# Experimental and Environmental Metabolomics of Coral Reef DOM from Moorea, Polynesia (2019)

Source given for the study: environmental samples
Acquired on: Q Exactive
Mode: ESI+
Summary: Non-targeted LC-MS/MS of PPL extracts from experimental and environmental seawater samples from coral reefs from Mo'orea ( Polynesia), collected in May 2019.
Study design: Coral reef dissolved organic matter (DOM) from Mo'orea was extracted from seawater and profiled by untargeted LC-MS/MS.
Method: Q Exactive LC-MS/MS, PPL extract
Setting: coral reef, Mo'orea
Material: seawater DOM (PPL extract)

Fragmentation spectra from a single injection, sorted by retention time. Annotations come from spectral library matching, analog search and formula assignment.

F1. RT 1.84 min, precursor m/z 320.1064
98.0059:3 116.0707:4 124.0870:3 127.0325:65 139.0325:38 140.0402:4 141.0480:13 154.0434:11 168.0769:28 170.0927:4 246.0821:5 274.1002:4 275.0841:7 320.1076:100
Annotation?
Fragments: 275.0841 C14H15N2O2S+, 168.0769 C7H10N3O2+, 154.0434 C6H8N3S+, 141.0480 C6H9N2S+, 139.0325 C6H7N2S+, 127.0325 C5H7N2S+. Likely formula C15H17N3O3S ([M+H]+, ion C15H18N3O3S+). Confidence 0.82.

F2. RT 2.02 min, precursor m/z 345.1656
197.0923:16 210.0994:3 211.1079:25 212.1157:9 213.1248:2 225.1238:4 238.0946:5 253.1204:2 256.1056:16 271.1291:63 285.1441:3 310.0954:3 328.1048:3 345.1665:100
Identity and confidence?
Fragment formulas: 271.1291 C12H19N2O5+, 211.1079 C10H15N2O3+. Likely formula C15H24N2O7 ([M+H]+, ion C15H25N2O7+). Likely class: Carboxylic acids and derivatives. Confidence 0.87.

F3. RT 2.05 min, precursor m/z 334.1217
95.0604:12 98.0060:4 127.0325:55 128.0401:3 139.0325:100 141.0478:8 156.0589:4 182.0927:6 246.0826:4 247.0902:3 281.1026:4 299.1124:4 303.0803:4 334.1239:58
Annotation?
Main product ions: 182.0927 C8H12N3O2+, 156.0589 C6H10N3S+, 141.0478 C6H9N2S+, 139.0325 C6H7N2S+, 127.0325 C5H7N2S+, 95.0604 C5H7N2+. Formula C16H19N3O3S ([M+H]+), rings plus double bonds: 9. No structure assigned.

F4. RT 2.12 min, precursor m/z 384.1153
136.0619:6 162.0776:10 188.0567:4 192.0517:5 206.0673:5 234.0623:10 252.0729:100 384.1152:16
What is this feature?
Putatively S-N6-succinyladenosine (C14H17N5O8, [M+H]+): O=C(O)CC(Nc1ncnc2c1ncn2C1OC(CO)C(O)C1O)C(=O)O A positional isomer or stereoisomer could give the same spectrum. Compound class: Nucleosides, nucleotides, and analogues / Purine nucleosides.

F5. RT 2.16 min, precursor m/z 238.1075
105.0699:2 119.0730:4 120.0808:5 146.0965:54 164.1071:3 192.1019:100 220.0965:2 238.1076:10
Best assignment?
Likely formula C12H15NO4 ([M+H]+, ion C12H16NO4+). Likely class: Carboxylic acids and derivatives. Confidence 0.99.
Possible structures for C12H15NO4 [M+H]+ (probability): 1-carboxyethylphenylalanine, CC(NC(Cc1ccccc1)C(=O)O)C(=O)O: 0.30; not listed: 0.70
